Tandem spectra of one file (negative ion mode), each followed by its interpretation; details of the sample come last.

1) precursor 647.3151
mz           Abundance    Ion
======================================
152.995      1            C3H6O5P-
241.012      1
315.044      1
331.265      3            C22H35O2-
467.257      2            C25H40O6P-
645.242      1
647.316      100          C31H52O12P- (precursor)
Call: [M-H]- of LPI 22:4, C31H53O12P (rule-based lipid annotation). It comes off at 3.8 min. Collision energy 30.

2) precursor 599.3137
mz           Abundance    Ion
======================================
152.994      1
241.012      2
283.261      2            C18H35O2-
315.049      1
419.250      2
599.318      100          C27H52O12P- (precursor)
Call: lysophosphatidylinositol; LPI 18:0; C27H53O12P; [M-H]-. It comes off at 3.9 min. Collision energy 30.

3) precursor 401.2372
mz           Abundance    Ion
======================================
59.015       7
73.039       7            C2H5N2O-
74.025       19           C2H4NO2-
87.056       3
130.089      5
143.117      10           C7H15N2O-
167.076      5
169.096      7
186.124      15           C8H16N3O2-
187.107      3
208.134      15           C12H18NO2-
256.202      35           C13H26N3O2-
258.964      3
282.185      7
296.955      5
313.225      31           C15H29N4O3- (loss of C3H4O3)
339.237      16
357.183      4
357.215      100          C16H29N4O5- (loss of C2H4O)
371.195      5            C16H27N4O6- (loss of C2H6)
371.247      3
383.008      5
401.241      9            C18H33N4O6- (precursor)
Call: Ion C18H33N4O6-, likely [M-H]- of C18H34N4O6; structure open. It comes off at 4.0 min. Collision energy 30.

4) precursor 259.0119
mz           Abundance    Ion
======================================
59.016       4
78.920       3
89.025       3
96.960       100          HO4S-
138.972      4
158.965      2
168.986      2
196.926      2
199.173      2
241.004      3
259.010      6            C6H11O9S- (precursor)
Call: Ion C6H11O9S-, likely [M-H]- of C6H12O9S; structure open. It comes off at 4.0 min. Collision energy 30.
Candidates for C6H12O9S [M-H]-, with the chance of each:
  galactose 6-sulfate, O=S(=O)(O)OCC1OC(O)C(O)C(O)C1O, p=0.43
  glucose 6-sulfate, O=CC(O)C(O)C(O)C(O)COS(=O)(=O)O, p=0.13
  4-(Hydrogen sulfate)-galactopyranose, O=S(=O)(O)OC1C(CO)OC(O)C(O)C1O, p=0.07
  3-O-sulfo-galactopyranose, O=S(=O)(O)OC1C(O)C(O)OC(CO)C1O, p=0.05
  O=S(=O)(O)OCC1OC(O)(CO)C(O)C1O, p=0.05
  not listed, p=0.27

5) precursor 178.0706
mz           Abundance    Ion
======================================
58.006       6
59.015       13           C2H3O2-
60.019       2
60.993       100          CHO3-
61.018       7
Call: Ion formula C6H12NO5-; adduct and structure open. It comes off at 4.4 min. Collision energy 30.

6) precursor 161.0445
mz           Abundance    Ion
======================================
41.004       11           C2HO-
57.035       82           C3H5O-
59.015       100          C2H3O2-
116.938      18
Call: Ion C6H9O5-, likely [M-H]- of C6H10O5; structure open. It comes off at 4.5 min. Collision energy 30.
Candidates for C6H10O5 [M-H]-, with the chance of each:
  Meglutol, CC(O)(CC(=O)O)CC(=O)O, p=0.28
  3-hydroxy-4-methoxy-3-methyl-4-oxobutanoic acid, COC(=O)C(C)(O)CC(=O)O, p=0.05
  not listed, p=0.67

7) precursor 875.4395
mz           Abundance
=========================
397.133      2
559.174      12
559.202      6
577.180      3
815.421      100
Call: No annotation. It comes off at 4.6 min. Collision energy 30.

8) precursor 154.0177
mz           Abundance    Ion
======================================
79.958       100
80.965       4            HO3S- (loss of C3H7NO)
154.017      8            C3H8NO4S- (precursor)
Call: Ion C3H8NO4S-, likely [M-H]- of C3H9NO4S; structure open. It comes off at 4.7 min. Collision energy 30.

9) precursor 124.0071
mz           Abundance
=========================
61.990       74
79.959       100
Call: Ion formula C2H6NO3S-; adduct and structure open. It comes off at 4.7 min. Collision energy 30.

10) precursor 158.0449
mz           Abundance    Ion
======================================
41.004       16           C2HO-
43.019       100          C2H3O-
59.015       4
61.989       4
Call: Ion C6H8NO4-, likely [M-H]- of C6H9NO4; structure open. It comes off at 4.8 min. Collision energy 30.
Candidates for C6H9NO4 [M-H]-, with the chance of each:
  2-acetamido-4-oxobutanoic acid, CC(=O)NC(CC=O)C(=O)O, p=0.06
  2-formamido-5-oxopentanoic acid, O=CCCC(NC=O)C(=O)O, p=0.04
  not listed, p=0.90

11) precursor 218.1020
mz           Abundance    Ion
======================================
59.014       100          C2H3O2-
60.021       3
156.987      3
Call: Ion formula C9H16NO5-; adduct and structure open. It comes off at 4.8 min. Collision energy 30.

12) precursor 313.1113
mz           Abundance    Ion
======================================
59.014       100          C2H3O2-
71.014       12           C3H3O2-
85.030       7            C4H5O2-
89.024       28           C3H5O3-
91.019       5
91.037       27
101.022      11
101.029      2
113.023      24           C5H5O3-
119.030      17
143.043      24
154.015      9
161.043      6
179.054      7            C6H11O6-
253.091      51           C9H17O8- (loss of C2H4O2)
Call: Ion C11H21O10-, likely [M+CH3COO]- of C9H18O8; structure open. It comes off at 4.8 min. Collision energy 30.
Candidates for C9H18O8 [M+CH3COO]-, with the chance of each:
  OCC(O)COC1OC(CO)C(O)C(O)C1O, p=0.27
  2-(alpha-galactosyl)glycerol, OCC(CO)OC1OC(CO)C(O)C(O)C1O, p=0.12
  3-(2,3-dihydroxypropoxy)-6-(hydroxymethyl)oxane-2,4,5-triol, OCC(O)COC1C(O)OC(CO)C(O)C1O, p=0.07
  6-(2,3-dihydroxypropoxymethyl)oxane-2,3,4,5-tetrol, OCC(O)COCC1OC(O)C(O)C(O)C1O, p=0.04
  CC(O)(CO)OC1OC(CO)C(O)C(O)C1O, p=0.03
  not listed, p=0.47

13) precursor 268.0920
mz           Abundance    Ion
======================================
59.014       2
61.989       3
70.029       3
81.047       16           C4H5N2-
94.031       7            C5H4NO-
108.056      39           C5H6N3-
134.073      2
136.088      100          C7H10N3-
154.062      3
164.082      10           C8H10N3O-
180.078      17           C8H10N3O2- (loss of C3H4O3)
188.081      3
208.074      4
Call: Best formula C11H15N3O5 as [M-H]-; not identified further. It comes off at 4.9 min. Collision energy 30.

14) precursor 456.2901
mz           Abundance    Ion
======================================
61.986       1
130.087      8            C6H12NO2-
140.069      1
155.098      1
170.091      1
172.120      4            C6H14N5O-
201.018      1
225.167      1
229.142      2            C8H17N6O2-
243.179      2
300.191      2            C14H26N3O4-
313.261      1
325.196      2            C14H25N6O3-
370.277      1
395.278      2            C19H35N6O3- (loss of CH3NO2)
414.272      11           C19H36N5O5- (loss of CH2N2)
439.265      25           C20H35N6O5- (loss of NH3)
439.330      2
456.292      100          C20H38N7O5- (precursor)
Call: Ion C20H38N7O5-, likely [M-H]- of C20H39N7O5; structure open. It comes off at 5.0 min. Collision energy 30.

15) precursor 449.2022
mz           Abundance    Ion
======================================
42.004       3
44.056       3
71.015       3
88.043       9
114.054      4
115.003      13           C4H3O4-
132.029      19           C4H6NO4-
164.071      16           C9H10NO2-
174.058      5
186.127      37           C13H16N-
200.072      6            C12H10NO2-
242.119      2
290.185      2
315.174      38
315.195      9
333.194      100
333.225      5
334.172      78
348.849      2
405.205      28
405.219      13
449.199      46           C21H29N4O7- (precursor)
Call: Ion C21H29N4O7-, likely [M-H]- of C21H30N4O7; structure open. It comes off at 5.0 min. Collision energy 30.

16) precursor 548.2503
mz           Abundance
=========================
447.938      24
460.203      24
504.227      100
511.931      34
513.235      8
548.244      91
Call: Not annotated. It comes off at 5.1 min. Collision energy 30.

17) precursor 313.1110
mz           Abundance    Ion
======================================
59.014       100          C2H3O2-
71.015       13           C3H3O2-
73.028       5            C3H5O2-
83.013       7            C4H3O2-
85.031       8
87.010       6            C3H3O3-
89.024       61           C3H5O3-
101.024      44           C4H5O3-
113.010      3
113.024      23           C5H5O3-
119.036      23           C4H7O4-
125.023      3
131.038      3
143.037      3
149.043      8
161.045      15           C6H9O5-
161.056      2
179.055      6            C6H11O6-
253.091      51           C9H17O8- (loss of C2H4O2)
Call: Ion C11H21O10-, likely [M+CH3COO]- of C9H18O8; structure open. It comes off at 5.2 min. Collision energy 30.
Candidates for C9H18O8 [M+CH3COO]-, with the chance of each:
  OCC(O)COC1OC(CO)C(O)C(O)C1O, p=0.27
  2-(alpha-galactosyl)glycerol, OCC(CO)OC1OC(CO)C(O)C(O)C1O, p=0.12
  3-(2,3-dihydroxypropoxy)-6-(hydroxymethyl)oxane-2,4,5-triol, OCC(O)COC1C(O)OC(CO)C(O)C1O, p=0.07
  6-(2,3-dihydroxypropoxymethyl)oxane-2,3,4,5-tetrol, OCC(O)COCC1OC(O)C(O)C(O)C1O, p=0.04
  CC(O)(CO)OC1OC(CO)C(O)C(O)C1O, p=0.03
  not listed, p=0.47

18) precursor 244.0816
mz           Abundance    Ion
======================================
41.004       3
69.036       5            C4H5O-
71.014       8            C3H3O2-
93.034       4
98.061       3
99.010       5
100.078      3
108.043      3
110.060      7            C6H8NO-
112.039      2
113.048      4
120.045      5            C7H6NO-
121.030      8            C7H5O2-
122.037      13
122.061      3
123.046      6            C7H7O2-
124.043      3
126.054      4
127.064      8
138.057      3
142.087      5            C7H12NO2-
143.057      3
148.042      3
150.055      100          C8H8NO2- (loss of C2H6O4)
154.050      7            C7H8NO3- (loss of C3H6O3)
167.057      77           C5H11O6- (loss of C5H3N)
170.045      4            C7H8NO4- (loss of C3H6O2)
185.072      5
Call: Ion formula C10H14NO6-; adduct and structure open. It comes off at 5.3 min. Collision energy 30.

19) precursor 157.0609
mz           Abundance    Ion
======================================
59.014       100          C2H3O2- (loss of C4H6N2O)
81.042       4
93.044       23
95.061       15           C5H7N2- (loss of CH2O3)
100.972      8
Call: Ion formula C6H9N2O3-; adduct and structure open. It comes off at 5.7 min. Collision energy 30.
Candidates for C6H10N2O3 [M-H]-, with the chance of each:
  5-hydroxyectoine, CC1=NC(C(=O)O)C(O)CN1, p=0.26
  5-hydroxyiminopiperidine-2-carboxylic acid, O=C(O)C1CCC(=NO)CN1, p=0.09
  2-(3-oxopiperazin-2-yl)acetic acid, O=C(O)CC1NCCNC1=O, p=0.06
  not listed, p=0.59

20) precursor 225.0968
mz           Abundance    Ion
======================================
41.998       7            CNO-
59.015       15           C2H3O2-
81.047       11
87.057       14           C3H7N2O-
87.066       14
93.047       22
98.993       10
110.072      100          C5H8N3-
127.051      34           C5H7N2O2- (loss of C4H6N2O)
154.064      6
Call: Level 3: related to the [M-H]- ion of N-Acetylhistidine, CC(=O)NC(Cc1c[nH]cn1)C(=O)O, with +CH3N (+29.0265 Da). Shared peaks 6, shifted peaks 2. So [M-H]- of C9H14N4O3. The scaffold is a hypothesis. It comes off at 5.8 min. Collision energy 30.

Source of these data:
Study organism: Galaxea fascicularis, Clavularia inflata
Mass spectrometer: ABI Sciex 6600 TripleTOF
Treatment: heat stress (33 °C)
Material: whole coral holobiont
Time: 72 h
Method: HILIC, negative mode
Sample: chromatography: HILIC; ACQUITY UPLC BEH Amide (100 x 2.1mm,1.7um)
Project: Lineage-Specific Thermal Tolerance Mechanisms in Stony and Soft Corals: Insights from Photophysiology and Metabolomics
